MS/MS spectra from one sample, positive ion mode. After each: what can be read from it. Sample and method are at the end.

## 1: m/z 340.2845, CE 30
73.966 52
74.096 65 C4H12N+
109.100 55 C8H13+
115.899 60
127.112 100 C8H15O+
165.038 77
179.143 70 C12H19O+
263.148 62
288.187 62
323.258 66 C20H35O3+ (loss of NH3)
Result: The ion is C20H38NO3+. (p = 0.94). Eluted at 2.0 min.

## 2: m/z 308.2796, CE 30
52.047 23
57.070 30 C4H9+
71.085 43 C5H11+
85.101 31 C6H13+
89.060 73
133.086 25
151.096 100 C6H15O4+
Result: Likely formula C16H34O4 ([M+NH4]+, ion C16H38NO4+). Likely class: Organooxygen compounds. (p = 0.95). Eluted at 2.1 min.
Chance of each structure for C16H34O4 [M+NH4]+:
  2-[2-(2-decoxyethoxy)ethoxy]ethanol, CCCCCCCCCCOCCOCCOCCO 49%
  2-[2-[2-(8-methylnonoxy)ethoxy]ethoxy]ethanol, CC(C)CCCCCCCOCCOCCOCCO 14%
  2-[2-[2-(3-methylnonoxy)ethoxy]ethoxy]ethanol, CCCCCCC(C)CCOCCOCCOCCO 6%
  2-[2-[2-(7-methylnonoxy)ethoxy]ethoxy]ethanol, CCC(C)CCCCCCOCCOCCOCCO 4%
  not listed 27%

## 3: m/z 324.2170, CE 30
67.020 4
110.848 4
123.879 4
128.150 3
142.032 3
149.023 100 C8H5O3+
205.086 10
308.333 4
Result: The ion is C18H30NO4+. (p = 0.95). Eluted at 2.1 min.

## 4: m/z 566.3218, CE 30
86.096 15 C5H12N+
104.107 62 C5H14NO+
119.137 7
130.893 7
146.981 33 C2H5NaO4P+
184.073 100
270.279 18 C17H36NO+
288.288 16
507.247 59 C25H41NaO7P+ (loss of C3H9N)
509.421 9
566.329 14
Result: The ion is C28H50NNaO7P+. (p = 0.98). Eluted at 2.2 min.

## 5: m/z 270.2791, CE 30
62.060 100 C2H8NO+
69.070 4
83.085 3
95.086 4 C7H11+
97.101 3
103.034 2
106.925 2
109.101 5 C8H13+
121.102 6 C9H13+
123.117 2
135.117 6 C10H15+
191.179 6
197.226 3
252.231 4
253.215 10
270.279 13 C17H36NO+ (precursor)
Result: The ion is C17H36NO+. (p = 0.98). Eluted at 2.2 min.
Chance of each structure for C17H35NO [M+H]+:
  2-(pentadec-1-enylamino)ethanol, CCCCCCCCCCCCCC=CNCCO 18%
  not listed 82%

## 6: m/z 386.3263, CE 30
60.081 12 C3H10N+
85.028 74 C4H5O2+
87.925 8
88.112 24 C5H14N+
91.947 8
97.065 10 C6H9O+
146.095 9
327.253 18 C19H35O4+ (loss of C3H9N)
331.128 13
386.326 100 C22H44NO4+ (precursor)
Result: The ion is C22H44NO4+. (p = 1.00). Eluted at 2.3 min.

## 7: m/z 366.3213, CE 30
57.070 73 C4H9+
71.086 74 C5H11+
83.085 46 C6H11+
85.101 100 C6H13+
89.059 33
97.064 30 C6H9O+
115.076 27 C6H11O2+
123.080 27 C8H11O+
133.086 34
141.164 19 C10H21+
151.097 29 C6H15O4+
325.349 28
Result: Likely formula C19H40O5 ([M+NH4]+, ion C19H44NO5+). (p = 0.95). Eluted at 2.5 min.
Chance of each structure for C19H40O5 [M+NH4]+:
  2-[2-[2-(2-undecoxyethoxy)ethoxy]ethoxy]ethanol, CCCCCCCCCCCOCCOCCOCCOCCO 11%
  CCCCCCCCCCOCC(C)OCCOCCOCCO (in silico) 6%
  2-[2-[2-[2-(3-methyldecoxy)ethoxy]ethoxy]ethoxy]ethanol, CCCCCCCC(C)CCOCCOCCOCCOCCO 5%
  2-[2-[2-[2-(4-methyldecoxy)ethoxy]ethoxy]ethoxy]ethanol, CCCCCCC(C)CCCOCCOCCOCCOCCO 4%
  not listed 74%

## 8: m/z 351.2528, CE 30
83.049 100 C5H7O+
97.101 91 C7H13+
137.132 99 C10H17+
183.138 84 C11H19O2+
330.684 66
Result: The ion is C21H35O4+. (p = 0.95). Eluted at 2.5 min.

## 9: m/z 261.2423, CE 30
50.020 28
57.070 78 C4H9+
69.070 31 C5H9+
71.086 68 C5H11+
85.101 100 C6H13+
89.100 31
122.910 35
182.130 28
Result: Likely formula C15H32O3 ([M+H]+, ion C15H33O3+). (p = 0.92). Eluted at 2.6 min.

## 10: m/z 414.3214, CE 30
88.112 41 C5H14N+
95.085 14 C7H11+
97.065 14 C6H9O+
119.085 100 C9H11+
123.116 15 C9H15+
Result: The ion is C23H44NO5+. (p = 0.90). Eluted at 2.6 min.

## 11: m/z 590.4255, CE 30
71.085 26 C5H11+
88.112 27
89.059 100
133.086 80
177.112 25
247.207 27
291.231 50 C19H31O2+
357.870 17
469.941 19
Result: The ion is C31H60NO9+. (p = 0.98). Eluted at 2.6 min.

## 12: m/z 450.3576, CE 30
85.028 56 C4H5O2+
88.112 45 C5H14N+
89.864 14
95.085 20 C7H11+
97.065 16 C6H9O+
99.044 17 C5H7O2+
109.101 16 C8H13+
113.059 17 C6H9O2+
120.054 13
450.359 100 C27H48NO4+ (precursor)
Result: The ion is C27H48NO4+. (p = 0.96). Eluted at 2.7 min.

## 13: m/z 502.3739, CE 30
59.060 39
59.064 28
85.101 31 C6H13+
88.112 77
89.060 100
95.132 31
133.086 82
165.092 50 C10H13O2+
181.782 30
247.208 31
291.234 55
354.231 28
359.207 27
Result: The ion is C27H52NO7+. (p = 0.99). Eluted at 2.8 min.

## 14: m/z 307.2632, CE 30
78.998 45
83.049 73 C5H7O+
95.086 94 C7H11+
97.008 50
98.103 50
109.102 55 C8H13+
121.101 66 C9H13+
123.117 100 C9H15+
131.922 49
135.117 54 C10H15+
137.132 91 C10H17+
177.163 63 C13H21+
195.175 100 C13H23O+
Result: The ion is C20H35O2+. (p = 1.00). Eluted at 2.8 min.
Chance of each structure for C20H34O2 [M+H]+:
  Plaunotol, CC(C)=CCCC(C)=CCCC(=CCCC(C)=CCO)CO 41%
  16-hydroxy-2,6,10,14-tetramethylhexadeca-2,6,10-trien-4-one, CC(C)=CC(=O)CC(C)=CCCC(C)=CCCC(C)CCO 4%
  not listed 55%

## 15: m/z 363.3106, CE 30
57.033 32 C3H5O+
57.070 46 C4H9+
71.085 100 C5H11+
73.005 38
81.070 47 C6H9+
83.085 52 C6H11+
85.101 54 C6H13+
89.060 51
104.992 73
Result: Likely formula C20H42O5 ([M+H]+, ion C20H43O5+). (p = 0.91). Eluted at 2.8 min.
Chance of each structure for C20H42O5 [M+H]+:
  3,6,9,12-Tetraoxatetracosan-1-ol, CCCCCCCCCCCCOCCOCCOCCOCCO 29%
  3-(2-hydroxy-3-tetradecoxypropoxy)propane-1,2-diol, CCCCCCCCCCCCCCOCC(O)COCC(O)CO 9%
  not listed 62%

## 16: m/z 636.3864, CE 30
86.096 3
184.073 100 C5H15NO4P+
636.392 4 C31H59NO10P+ (precursor)
Result: The ion is C31H59NO10P+. (p = 0.95). Eluted at 3.0 min.

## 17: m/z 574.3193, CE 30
119.085 100 C9H11+
129.054 3
133.065 5 C9H9O+
171.048 2
271.136 8 C14H23O3S+
Result: The ion is best explained as C32H48NO6S+. Eluted at 3.0 min.

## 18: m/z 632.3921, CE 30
86.096 2
102.128 2
123.117 2
184.073 100 C5H15NO4P+
334.728 2
632.393 5 C32H59NO9P+ (precursor)
Result: The ion is C32H59NO9P+. Likely class: Glycerophospholipids. (p = 0.93). Eluted at 3.4 min.

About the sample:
Mass spectrometer: Thermo Orbitrap ID-X Tribrid
Study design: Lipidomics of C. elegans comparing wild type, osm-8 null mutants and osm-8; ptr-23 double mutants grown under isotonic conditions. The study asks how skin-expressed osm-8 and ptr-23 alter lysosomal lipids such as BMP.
Method: positive mode lipidomics, C18
Run type: pooled QC
Run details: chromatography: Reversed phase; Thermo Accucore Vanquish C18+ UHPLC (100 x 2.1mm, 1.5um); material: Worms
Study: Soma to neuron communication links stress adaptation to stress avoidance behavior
